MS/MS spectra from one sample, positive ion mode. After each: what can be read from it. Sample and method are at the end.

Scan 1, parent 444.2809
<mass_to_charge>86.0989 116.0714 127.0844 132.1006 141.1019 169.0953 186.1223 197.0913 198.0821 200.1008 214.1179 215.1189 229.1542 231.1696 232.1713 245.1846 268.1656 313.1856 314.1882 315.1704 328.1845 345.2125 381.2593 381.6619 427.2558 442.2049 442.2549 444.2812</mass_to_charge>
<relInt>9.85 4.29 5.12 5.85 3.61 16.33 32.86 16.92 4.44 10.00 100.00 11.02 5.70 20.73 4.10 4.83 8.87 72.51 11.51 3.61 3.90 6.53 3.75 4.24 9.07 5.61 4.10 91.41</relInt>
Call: C20H38N5O6+; most likely C20H37N5O6 as [M+H]+. No structure assigned. RT 2.6 min.
Peaks:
116.0714: C5H10NO2+
169.0953: C6H11N5O+•
197.0913: C9H13N2O3+
214.1179: C9H16N3O3+
229.1542: C11H21N2O3+
231.1696: C11H23N2O3+
268.1656: C13H22N3O3+ loss of C7H16N2O3
313.1856: C14H25N4O4+ loss of C6H13NO2
345.2125: C15H29N4O5+ loss of C5H9NO
427.2558: C20H35N4O6+ loss of NH3
444.2812: C20H38N5O6+ precursor

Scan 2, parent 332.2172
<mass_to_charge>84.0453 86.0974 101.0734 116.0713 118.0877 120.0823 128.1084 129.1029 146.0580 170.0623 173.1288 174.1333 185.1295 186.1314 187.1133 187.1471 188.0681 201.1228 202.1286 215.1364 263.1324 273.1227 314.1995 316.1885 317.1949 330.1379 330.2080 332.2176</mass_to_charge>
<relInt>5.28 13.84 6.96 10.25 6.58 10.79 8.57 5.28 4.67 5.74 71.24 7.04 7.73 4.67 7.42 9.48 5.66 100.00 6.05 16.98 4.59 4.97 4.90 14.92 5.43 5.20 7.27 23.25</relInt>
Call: C15H30N3O5+; most likely C15H29N3O5 as [M+H]+. No structure assigned. Class: Carboxylic acids and derivatives. RT 2.2 min.
Peaks:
84.0453: C4H6NO+
86.0974: C5H12N+
116.0713: C5H10NO2+
129.1029: C6H13N2O+
173.1288: C8H17N2O2+ loss of C7H13NO3
185.1295: C9H17N2O2+ loss of C6H13NO3
201.1228: C9H17N2O3+ loss of C6H13NO2
316.1885: C14H26N3O5+ loss of CH4
332.2176: C15H30N3O5+ precursor
Possible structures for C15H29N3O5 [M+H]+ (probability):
Ser-Leu-Leu, CC(C)CC(NC(=O)C(CC(C)C)NC(=O)C(N)CO)C(=O)O: 0.23
Ser-Leu-Ile, CCC(C)C(NC(=O)C(CC(C)C)NC(=O)C(N)CO)C(=O)O: 0.09
Ser-Ile-Leu, CCC(C)C(NC(=O)C(N)CO)C(=O)NC(CC(C)C)C(=O)O: 0.07
Ser-Ile-Ile, CCC(C)C(NC(=O)C(NC(=O)C(N)CO)C(C)CC)C(=O)O: 0.05
something else: 0.56

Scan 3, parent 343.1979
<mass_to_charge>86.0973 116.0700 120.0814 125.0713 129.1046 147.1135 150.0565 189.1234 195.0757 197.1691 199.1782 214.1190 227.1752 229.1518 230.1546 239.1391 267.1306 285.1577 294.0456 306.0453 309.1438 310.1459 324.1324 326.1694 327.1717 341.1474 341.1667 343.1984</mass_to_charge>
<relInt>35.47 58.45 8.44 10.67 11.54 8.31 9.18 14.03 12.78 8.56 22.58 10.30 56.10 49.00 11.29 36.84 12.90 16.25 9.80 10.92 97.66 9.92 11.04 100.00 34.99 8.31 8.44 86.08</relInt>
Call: C15H27N4O5+; most likely C15H26N4O5 as [M+H]+. No structure assigned. RT 2.3 min.
Peaks:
86.0973: C5H12N+
116.0700: C5H10NO2+
120.0814: C8H10N+
125.0713: C6H9N2O+
147.1135: C6H15N2O2+ loss of C9H12N2O3
189.1234: C8H17N2O3+ loss of C7H10N2O2
195.0757: C9H11N2O3+ loss of C6H16N2O2
214.1190: C9H16N3O3+ loss of C6H11NO2
227.1752: C12H23N2O2+ loss of C3H4N2O3
239.1391: C12H19N2O3+ loss of C3H8N2O2
285.1577: C14H23NO5+•
326.1694: C15H24N3O5+ loss of NH3
343.1984: C15H27N4O5+ precursor

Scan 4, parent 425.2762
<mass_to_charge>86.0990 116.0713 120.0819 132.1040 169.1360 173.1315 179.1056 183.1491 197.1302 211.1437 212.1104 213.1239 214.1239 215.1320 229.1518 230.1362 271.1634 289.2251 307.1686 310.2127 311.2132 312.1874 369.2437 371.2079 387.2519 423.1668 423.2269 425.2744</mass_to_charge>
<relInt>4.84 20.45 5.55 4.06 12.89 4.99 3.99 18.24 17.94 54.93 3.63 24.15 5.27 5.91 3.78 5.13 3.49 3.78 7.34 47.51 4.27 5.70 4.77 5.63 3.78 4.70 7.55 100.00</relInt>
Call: C21H37N4O5+; most likely C21H36N4O5 as [M+H]+. No structure assigned. RT 2.9 min.
Peaks:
116.0713: C5H10NO2+
120.0819: C8H10N+
183.1491: C10H19N2O+
211.1437: C11H19N2O2+
213.1239: C10H17N2O3+
214.1239: C14H16NO+
307.1686: C19H21N3O+•
310.2127: C16H28N3O3+ loss of C5H9NO2
425.2744: C21H37N4O5+ precursor
Possible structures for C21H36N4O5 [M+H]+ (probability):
CC(C)CC(N)C(=O)N1CCCC1C(=O)NC(C(=O)N1CCCC1C(=O)O)C(C)C (in silico): 0.07
CCC(C)C(N)C(=O)N1CCCC1C(=O)NC(C(=O)N1CCCC1C(=O)O)C(C)C (in silico): 0.05
something else: 0.88

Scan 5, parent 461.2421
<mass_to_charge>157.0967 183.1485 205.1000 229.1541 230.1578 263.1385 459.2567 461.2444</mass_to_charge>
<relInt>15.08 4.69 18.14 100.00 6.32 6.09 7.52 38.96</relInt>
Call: C20H37N4O6S+; most likely C20H36N4O6S as [M+H]+. No structure assigned. Class: Carboxylic acids and derivatives. RT 3.0 min.
Peaks:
157.0967: C7H13N2O2+
183.1485: C10H19N2O+
205.1000: C8H17N2O2S+
229.1541: C11H21N2O3+
263.1385: C14H19N2O3+ loss of C6H18N2O3S
461.2444: C20H37N4O6S+ precursor
Possible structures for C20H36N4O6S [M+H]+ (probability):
CCC(C)C(NC(=O)C1CCCN1C(=O)C(CCSC)NC(=O)C(N)C(C)O)C(=O)O (in silico): 0.13
CSCCC(NC(=O)C(N)C(C)O)C(=O)N1CCCC1C(=O)NC(CC(C)C)C(=O)O (in silico): 0.06
something else: 0.81

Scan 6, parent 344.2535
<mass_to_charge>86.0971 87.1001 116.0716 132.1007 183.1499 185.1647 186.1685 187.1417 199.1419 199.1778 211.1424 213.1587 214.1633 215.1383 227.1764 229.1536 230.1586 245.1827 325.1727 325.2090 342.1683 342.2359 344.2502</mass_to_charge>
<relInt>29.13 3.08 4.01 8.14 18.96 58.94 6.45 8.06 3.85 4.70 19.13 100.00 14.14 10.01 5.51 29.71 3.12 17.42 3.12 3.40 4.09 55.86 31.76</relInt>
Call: C17H34N3O4+; most likely C17H33N3O4 as [M+H]+. No structure assigned. RT 2.7 min.
Peaks:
86.0971: C5H12N+
116.0716: C5H10NO2+
183.1499: C10H19N2O+ loss of C7H15NO3
185.1647: C10H21N2O+ loss of C7H13NO3
213.1587: C11H21N2O2+ loss of C6H13NO2
215.1383: C10H19N2O3+ loss of C7H15NO
227.1764: C12H23N2O2+ loss of C5H11NO2
229.1536: C11H21N2O3+ loss of C6H13NO

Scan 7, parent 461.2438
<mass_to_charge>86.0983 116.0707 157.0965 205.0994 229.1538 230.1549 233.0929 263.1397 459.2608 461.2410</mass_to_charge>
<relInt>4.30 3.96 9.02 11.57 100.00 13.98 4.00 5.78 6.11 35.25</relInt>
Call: C20H37N4O6S+; most likely C20H36N4O6S as [M+H]+. No structure assigned. Class: Carboxylic acids and derivatives. RT 3.0 min.
Peaks:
157.0965: C7H13N2O2+
229.1538: C11H21N2O3+
263.1397: C14H19N2O3+ loss of C6H18N2O3S
461.2410: C20H37N4O6S+ precursor
Possible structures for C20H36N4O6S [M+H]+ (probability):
CCC(C)C(NC(=O)C1CCCN1C(=O)C(CCSC)NC(=O)C(N)C(C)O)C(=O)O (in silico): 0.13
CSCCC(NC(=O)C(N)C(C)O)C(=O)N1CCCC1C(=O)NC(CC(C)C)C(=O)O (in silico): 0.06
something else: 0.81

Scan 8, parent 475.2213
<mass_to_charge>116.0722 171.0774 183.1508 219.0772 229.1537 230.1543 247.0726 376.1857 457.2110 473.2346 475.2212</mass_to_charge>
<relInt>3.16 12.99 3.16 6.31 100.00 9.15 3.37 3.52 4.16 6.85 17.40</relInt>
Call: C20H35N4O7S+; most likely C20H34N4O7S as [M+H]+. No structure assigned. RT 2.8 min.
Peaks:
171.0774: C7H11N2O3+
219.0772: C11H11N2O3+
229.1537: C11H21N2O3+
457.2110: C20H33N4O6S+ loss of H2O
475.2212: C20H35N4O7S+ precursor
Possible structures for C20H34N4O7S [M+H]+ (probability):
CCC(C)C(NC(=O)C1CCCN1C(=O)C(CCSC)NC(=O)C(N)CC(=O)O)C(=O)O (in silico): 0.10
CSCCC(NC(=O)C(N)CC(=O)O)C(=O)N1CCCC1C(=O)NC(CC(C)C)C(=O)O (in silico): 0.04
something else: 0.86

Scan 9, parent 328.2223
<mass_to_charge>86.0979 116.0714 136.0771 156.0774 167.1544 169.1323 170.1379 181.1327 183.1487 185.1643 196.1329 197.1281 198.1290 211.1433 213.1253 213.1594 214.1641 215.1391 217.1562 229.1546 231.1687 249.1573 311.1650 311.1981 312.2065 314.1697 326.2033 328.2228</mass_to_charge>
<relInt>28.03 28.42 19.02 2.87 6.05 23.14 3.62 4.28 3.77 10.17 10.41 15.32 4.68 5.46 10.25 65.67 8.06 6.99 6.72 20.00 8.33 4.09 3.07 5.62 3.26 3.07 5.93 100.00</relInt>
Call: C16H30N3O4+; most likely C16H29N3O4 as [M+H]+. No structure assigned. Class: Carboxylic acids and derivatives. RT 2.3 min.
Peaks:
116.0714: C5H10NO2+
156.0774: C6H10N3O2+ loss of C10H20O2
167.1544: C10H19N2+ loss of C6H11NO4
181.1327: C10H17N2O+ loss of C6H13NO3
183.1487: C10H19N2O+ loss of C6H11NO3
185.1643: C10H21N2O+ loss of C6H9NO3
196.1329: C11H18NO2+ loss of C5H12N2O2
197.1281: C10H17N2O2+ loss of C6H13NO2
211.1433: C11H19N2O2+ loss of C5H11NO2
213.1253: C13H15N3+•
213.1594: C11H21N2O2+ loss of C5H9NO2
215.1391: C10H19N2O3+ loss of C6H11NO
229.1546: C11H21N2O3+ loss of C5H9NO
311.1981: C16H27N2O4+ loss of NH3
328.2228: C16H30N3O4+ precursor
Possible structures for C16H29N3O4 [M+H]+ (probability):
Leu-Val-Pro, CC(C)CC(N)C(=O)NC(C(=O)N1CCCC1C(=O)O)C(C)C: 0.06
Ile-Val-Pro, CCC(C)C(N)C(=O)NC(C(=O)N1CCCC1C(=O)O)C(C)C: 0.04
Val-Leu-Pro, CC(C)CC(NC(=O)C(N)C(C)C)C(=O)N1CCCC1C(=O)O: 0.03
something else: 0.87

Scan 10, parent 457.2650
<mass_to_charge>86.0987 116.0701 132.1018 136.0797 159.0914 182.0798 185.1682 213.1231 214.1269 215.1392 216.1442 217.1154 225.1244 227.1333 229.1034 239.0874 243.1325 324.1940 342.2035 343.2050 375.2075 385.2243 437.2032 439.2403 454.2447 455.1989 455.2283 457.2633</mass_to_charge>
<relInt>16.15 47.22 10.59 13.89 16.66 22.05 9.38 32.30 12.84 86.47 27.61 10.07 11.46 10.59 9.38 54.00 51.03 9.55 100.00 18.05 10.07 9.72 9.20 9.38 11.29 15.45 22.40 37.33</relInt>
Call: C21H37N4O7+; most likely C21H36N4O7 as [M+H]+. No structure assigned. Class: Carboxylic acids and derivatives. RT 2.7 min.
Peaks:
116.0701: C5H10NO2+
132.1018: C6H14NO2+
159.0914: C10H11N2+
182.0798: C7H10N4O2+•
213.1231: C10H17N2O3+
215.1392: C10H19N2O3+
225.1244: C11H17N2O3+
229.1034: C6H17N2O7+
239.0874: C7H15N2O7+
342.2035: C16H28N3O5+ loss of C5H9NO2
457.2633: C21H37N4O7+ precursor
Possible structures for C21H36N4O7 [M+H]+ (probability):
CC(C)CC(NC(=O)C(N)CCC(=O)O)C(=O)NC(C(=O)N1CCCC1C(=O)O)C(C)C (in silico): 0.07
CCC(C)C(NC(=O)C(N)CCC(=O)O)C(=O)NC(C(=O)N1CCCC1C(=O)O)C(C)C (in silico): 0.06
something else: 0.87

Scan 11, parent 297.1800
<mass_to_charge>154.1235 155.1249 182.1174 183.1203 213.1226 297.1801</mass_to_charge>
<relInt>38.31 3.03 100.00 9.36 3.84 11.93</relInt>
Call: Best ion formula, uncertain: C15H25N2O4+. RT 3.0 min.
Peaks:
154.1235: C9H16NO+ loss of C6H9NO3
182.1174: C10H16NO2+ loss of C5H9NO2
297.1801: C15H25N2O4+ precursor

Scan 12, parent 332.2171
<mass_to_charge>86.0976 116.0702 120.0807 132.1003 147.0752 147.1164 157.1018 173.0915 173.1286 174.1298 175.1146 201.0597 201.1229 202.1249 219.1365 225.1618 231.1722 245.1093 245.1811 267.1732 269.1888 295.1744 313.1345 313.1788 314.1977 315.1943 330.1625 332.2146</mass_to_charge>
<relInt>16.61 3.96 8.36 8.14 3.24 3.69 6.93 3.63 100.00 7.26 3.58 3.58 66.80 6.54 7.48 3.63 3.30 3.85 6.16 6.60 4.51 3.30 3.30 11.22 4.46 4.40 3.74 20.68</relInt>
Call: C15H30N3O5+; most likely C15H29N3O5 as [M+H]+. No structure assigned. Class: Carboxylic acids and derivatives. RT 2.6 min.
Peaks:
120.0807: C8H10N+
157.1018: C12H13+ loss of C3H17N3O5
173.1286: C8H17N2O2+ loss of C7H13NO3
201.1229: C9H17N2O3+ loss of C6H13NO2
332.2146: C15H30N3O5+ precursor
Possible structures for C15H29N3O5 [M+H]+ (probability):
Ser-Leu-Leu, CC(C)CC(NC(=O)C(CC(C)C)NC(=O)C(N)CO)C(=O)O: 0.23
Ser-Leu-Ile, CCC(C)C(NC(=O)C(CC(C)C)NC(=O)C(N)CO)C(=O)O: 0.09
Ser-Ile-Leu, CCC(C)C(NC(=O)C(N)CO)C(=O)NC(CC(C)C)C(=O)O: 0.07
Ser-Ile-Ile, CCC(C)C(NC(=O)C(NC(=O)C(N)CO)C(C)CC)C(=O)O: 0.05
something else: 0.56

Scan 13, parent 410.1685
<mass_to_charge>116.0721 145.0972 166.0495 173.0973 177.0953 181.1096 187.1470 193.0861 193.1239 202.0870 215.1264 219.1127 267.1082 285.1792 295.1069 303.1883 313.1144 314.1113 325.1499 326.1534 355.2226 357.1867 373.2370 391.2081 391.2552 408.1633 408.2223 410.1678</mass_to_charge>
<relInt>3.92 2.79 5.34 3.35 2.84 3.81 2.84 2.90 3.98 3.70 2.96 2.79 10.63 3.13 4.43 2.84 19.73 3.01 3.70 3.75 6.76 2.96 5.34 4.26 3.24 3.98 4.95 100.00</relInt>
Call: C20H25N3NaO5+; most likely C20H25N3O5 as [M+Na]+. No structure assigned. Class: Carboxylic acids and derivatives. This ion alone may not settle the call. RT 3.1 min.
Peaks:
145.0972: C6H13N2O2+
166.0495: C8H8NO3+
181.1096: C10H15NO2+•
193.0861: C11H13O3+
202.0870: C12H12NO2+
219.1127: C12H15N2O2+ loss of C8H10NNaO3
313.1144: C15H18N2NaO4+ loss of C5H7NO
314.1113: C14H17N3NaO4+ loss of C6H8O

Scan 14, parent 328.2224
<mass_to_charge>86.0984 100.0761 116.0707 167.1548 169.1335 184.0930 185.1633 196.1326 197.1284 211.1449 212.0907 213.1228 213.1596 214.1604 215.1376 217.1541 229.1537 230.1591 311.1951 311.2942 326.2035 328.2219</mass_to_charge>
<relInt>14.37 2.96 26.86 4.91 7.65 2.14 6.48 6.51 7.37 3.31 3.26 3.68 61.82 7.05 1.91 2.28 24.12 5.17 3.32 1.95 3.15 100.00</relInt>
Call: Ion formula C16H30N3O4+; adduct and structure open. Class: Carboxylic acids and derivatives. RT 2.4 min.
Peaks:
100.0761: C5H10NO+
116.0707: C5H10NO2+
167.1548: C10H19N2+ loss of C6H11NO4
169.1335: C9H17N2O+ loss of C7H13NO3
196.1326: C11H18NO2+ loss of C5H12N2O2
197.1284: C10H17N2O2+ loss of C6H13NO2
211.1449: C11H19N2O2+ loss of C5H11NO2
213.1228: C10H17N2O3+ loss of C6H13NO
213.1596: C11H21N2O2+ loss of C5H9NO2
229.1537: C11H21N2O3+ loss of C5H9NO
311.1951: C16H27N2O4+ loss of NH3
328.2219: C16H30N3O4+ precursor

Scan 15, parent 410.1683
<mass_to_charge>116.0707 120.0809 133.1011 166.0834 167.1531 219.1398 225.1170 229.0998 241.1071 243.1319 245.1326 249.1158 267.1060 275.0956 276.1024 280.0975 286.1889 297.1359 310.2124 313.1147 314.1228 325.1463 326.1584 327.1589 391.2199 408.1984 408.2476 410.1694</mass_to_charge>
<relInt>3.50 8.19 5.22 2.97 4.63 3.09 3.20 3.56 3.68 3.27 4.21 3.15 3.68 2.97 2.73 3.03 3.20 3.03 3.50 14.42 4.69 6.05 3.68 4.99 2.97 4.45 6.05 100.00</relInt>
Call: C20H25N3NaO5+; most likely C20H25N3O5 as [M+Na]+. No structure assigned. Class: Carboxylic acids and derivatives. This ion alone may not settle the call. RT 3.1 min.
Peaks:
116.0707: C5H10NO2+
120.0809: C8H10N+
133.1011: C10H13+
166.0834: C7H13NNaO2+
241.1071: C12H17O5+ loss of C8H8N3Na
245.1326: C19H17+ loss of CH8N3NaO5
249.1158: C17H15NO+•
275.0956: C18H13NO2+•
276.1024: C18H14NO2+ loss of C2H11N2NaO3
280.0975: C17H14NO3+ loss of C3H11N2NaO2
313.1147: C15H18N2NaO4+ loss of C5H7NO
314.1228: C15H19N2NaO4+•
326.1584: C17H23N2NaO3+•
410.1694: C20H25N3NaO5+ precursor

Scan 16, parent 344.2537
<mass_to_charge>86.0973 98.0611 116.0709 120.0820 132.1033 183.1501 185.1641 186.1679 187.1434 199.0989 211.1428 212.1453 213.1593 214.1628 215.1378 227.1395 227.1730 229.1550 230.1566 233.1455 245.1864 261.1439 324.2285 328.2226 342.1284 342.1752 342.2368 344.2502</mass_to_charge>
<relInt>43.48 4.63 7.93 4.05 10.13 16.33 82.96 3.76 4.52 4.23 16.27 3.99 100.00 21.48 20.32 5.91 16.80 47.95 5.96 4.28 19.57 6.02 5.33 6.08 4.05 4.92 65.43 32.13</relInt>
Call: C17H34N3O4+; most likely C17H33N3O4 as [M+H]+. No structure assigned. RT 2.7 min.
Peaks:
86.0973: C5H12N+
98.0611: C5H8NO+
116.0709: C5H10NO2+
183.1501: C10H19N2O+ loss of C7H15NO3
185.1641: C10H21N2O+ loss of C7H13NO3
187.1434: C9H19N2O2+ loss of C8H15NO2
213.1593: C11H21N2O2+ loss of C6H13NO2
227.1395: C11H19N2O3+ loss of C6H15NO
229.1550: C11H21N2O3+ loss of C6H13NO
245.1864: C12H25N2O3+ loss of C5H9NO
328.2226: C16H30N3O4+ loss of CH4

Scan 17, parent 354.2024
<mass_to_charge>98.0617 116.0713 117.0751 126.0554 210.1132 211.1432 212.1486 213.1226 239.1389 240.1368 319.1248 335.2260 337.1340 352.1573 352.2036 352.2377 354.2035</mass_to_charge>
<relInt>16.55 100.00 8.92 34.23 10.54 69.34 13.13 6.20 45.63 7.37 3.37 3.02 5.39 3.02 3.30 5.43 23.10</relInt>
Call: C17H28N3O5+; most likely C17H27N3O5 as [M+H]+. No structure assigned. Class: Carboxylic acids and derivatives. RT 2.8 min.
Peaks:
116.0713: C5H10NO2+
126.0554: C6H8NO2+
210.1132: C11H16NO3+ loss of C6H12N2O2
211.1432: C11H19N2O2+ loss of C6H9NO3
213.1226: C10H17N2O3+ loss of C7H11NO2
239.1389: C12H19N2O3+ loss of C5H9NO2
354.2035: C17H28N3O5+ precursor
Possible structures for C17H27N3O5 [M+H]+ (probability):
CCC(C)C(NC(=O)C1CCCN1C=O)C(=O)N1CCCC1C(=O)O (in silico): 0.12
CC(C)CC(NC(=O)C1CCCN1C=O)C(=O)N1CCCC1C(=O)O (in silico): 0.06
something else: 0.82

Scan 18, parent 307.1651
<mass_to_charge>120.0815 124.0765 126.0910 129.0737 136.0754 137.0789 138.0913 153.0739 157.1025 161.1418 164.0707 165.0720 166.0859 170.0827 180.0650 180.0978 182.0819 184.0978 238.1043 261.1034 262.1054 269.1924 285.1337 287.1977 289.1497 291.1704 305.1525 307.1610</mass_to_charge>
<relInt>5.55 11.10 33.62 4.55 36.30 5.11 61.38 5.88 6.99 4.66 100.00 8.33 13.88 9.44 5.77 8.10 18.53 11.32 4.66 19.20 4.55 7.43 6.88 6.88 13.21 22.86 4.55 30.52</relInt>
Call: Ion formula C16H23N2O4+; adduct and structure open. RT 3.0 min.
Peaks:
120.0815: C8H10N+ loss of C8H13NO4
124.0765: C7H10NO+ loss of C9H13NO3
126.0910: C7H12NO+ loss of C9H11NO3
136.0754: C8H10NO+ loss of C8H13NO3
138.0913: C8H12NO+ loss of C8H11NO3
164.0707: C9H10NO2+ loss of C7H13NO2
166.0859: C9H12NO2+ loss of C7H11NO2
180.0650: C9H10NO3+ loss of C7H13NO
182.0819: C9H12NO3+ loss of C7H11NO
184.0978: C9H14NO3+ loss of C7H9NO

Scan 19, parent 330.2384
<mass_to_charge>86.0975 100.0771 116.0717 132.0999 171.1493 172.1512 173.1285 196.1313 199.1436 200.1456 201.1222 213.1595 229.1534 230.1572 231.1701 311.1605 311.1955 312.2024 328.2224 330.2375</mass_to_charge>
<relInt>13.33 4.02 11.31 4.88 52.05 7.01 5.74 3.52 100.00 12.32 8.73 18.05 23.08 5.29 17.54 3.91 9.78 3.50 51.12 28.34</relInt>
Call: C16H32N3O4+; most likely C16H31N3O4 as [M+H]+. No structure assigned. RT 2.4 min.
Peaks:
116.0717: C5H10NO2+
171.1493: C9H19N2O+ loss of C7H13NO3
173.1285: C8H17N2O2+ loss of C8H15NO2
199.1436: C10H19N2O2+ loss of C6H13NO2
213.1595: C11H21N2O2+ loss of C5H11NO2
231.1701: C11H23N2O3+ loss of C5H9NO
330.2375: C16H32N3O4+ precursor

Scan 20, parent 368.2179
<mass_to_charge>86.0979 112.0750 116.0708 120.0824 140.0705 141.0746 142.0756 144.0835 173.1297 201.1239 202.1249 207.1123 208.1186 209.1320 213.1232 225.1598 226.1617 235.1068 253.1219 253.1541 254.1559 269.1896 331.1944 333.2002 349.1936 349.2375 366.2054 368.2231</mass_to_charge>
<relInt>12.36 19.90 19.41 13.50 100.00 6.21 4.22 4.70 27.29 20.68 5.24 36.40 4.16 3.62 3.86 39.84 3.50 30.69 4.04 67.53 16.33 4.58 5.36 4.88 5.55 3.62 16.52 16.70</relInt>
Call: C18H30N3O5+; most likely C18H29N3O5 as [M+H]+. No structure assigned. Class: Polypeptides. RT 2.9 min.
Peaks:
112.0750: C6H10NO+
116.0708: C5H10NO2+
140.0705: C7H10NO2+
201.1239: C9H17N2O3+ loss of C9H13NO2
207.1123: C11H15N2O2+ loss of C7H15NO3
225.1598: C12H21N2O2+ loss of C6H9NO3
235.1068: C12H15N2O3+ loss of C6H15NO2
253.1219: C17H17O2+ loss of CH13N3O3
253.1541: C13H21N2O3+ loss of C5H9NO2
Possible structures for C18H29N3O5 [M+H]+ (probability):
CCC(C)C(NC(=O)C1CCCN1C(C)=O)C(=O)N1CCCC1C(=O)O (in silico): 0.09
CC(=O)N1CCCC1C(=O)NC(CC(C)C)C(=O)N1CCCC1C(=O)O (in silico): 0.08
something else: 0.83

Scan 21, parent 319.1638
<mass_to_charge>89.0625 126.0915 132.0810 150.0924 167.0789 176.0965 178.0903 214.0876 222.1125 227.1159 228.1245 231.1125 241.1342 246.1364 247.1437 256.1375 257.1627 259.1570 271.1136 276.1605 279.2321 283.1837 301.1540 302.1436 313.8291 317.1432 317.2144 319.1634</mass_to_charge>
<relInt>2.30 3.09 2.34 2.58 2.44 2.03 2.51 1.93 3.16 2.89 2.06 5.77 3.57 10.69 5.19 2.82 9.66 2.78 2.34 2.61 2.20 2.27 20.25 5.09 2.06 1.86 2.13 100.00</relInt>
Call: Best ion formula, uncertain: C17H23N2O4+. RT 3.1 min.
Peaks:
126.0915: C7H12NO+ loss of C10H11NO3
132.0810: C9H10N+ loss of C8H13NO4
150.0924: C9H12NO+ loss of C8H11NO3
214.0876: C13H12NO2+ loss of C4H11NO2
222.1125: C12H16NO3+ loss of C5H7NO
227.1159: C11H17NO4+•
228.1245: C11H18NO4+ loss of C6H5N
231.1125: C13H15N2O2+ loss of C4H8O2
241.1342: C15H17N2O+ loss of C2H6O3
246.1364: C14H18N2O2+•
247.1437: C14H19N2O2+ loss of C3H4O2
259.1570: C16H21NO2+•
276.1605: C16H22NO3+ loss of HNCO
301.1540: C17H21N2O3+ loss of H2O
319.1634: C17H23N2O4+ precursor

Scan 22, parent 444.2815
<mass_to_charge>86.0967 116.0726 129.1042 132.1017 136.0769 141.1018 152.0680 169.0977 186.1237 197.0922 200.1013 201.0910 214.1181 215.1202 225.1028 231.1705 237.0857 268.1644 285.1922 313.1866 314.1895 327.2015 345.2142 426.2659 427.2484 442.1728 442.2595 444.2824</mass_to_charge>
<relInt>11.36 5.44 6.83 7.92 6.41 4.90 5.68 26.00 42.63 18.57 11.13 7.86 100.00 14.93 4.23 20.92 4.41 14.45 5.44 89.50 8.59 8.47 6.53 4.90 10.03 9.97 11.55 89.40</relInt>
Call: C20H38N5O6+; most likely C20H37N5O6 as [M+H]+. No structure assigned. RT 2.6 min.
Peaks:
86.0967: C5H12N+
132.1017: C6H14NO2+
141.1018: C7H13N2O+
169.0977: C8H13N2O2+
186.1237: C8H16N3O2+
197.0922: C9H13N2O3+
201.0910: C13H13O2+
214.1181: C9H16N3O3+
225.1028: C14H13N2O+
231.1705: C11H23N2O3+
268.1644: C13H22N3O3+ loss of C7H16N2O3
285.1922: C13H25N4O3+ loss of C7H13NO3
313.1866: C14H25N4O4+ loss of C6H13NO2
327.2015: C15H27N4O4+ loss of C5H11NO2
345.2142: C15H29N4O5+ loss of C5H9NO
444.2824: C20H38N5O6+ precursor

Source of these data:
Organism or sample type: Mus musculus
Acquired on: maXis
Preparation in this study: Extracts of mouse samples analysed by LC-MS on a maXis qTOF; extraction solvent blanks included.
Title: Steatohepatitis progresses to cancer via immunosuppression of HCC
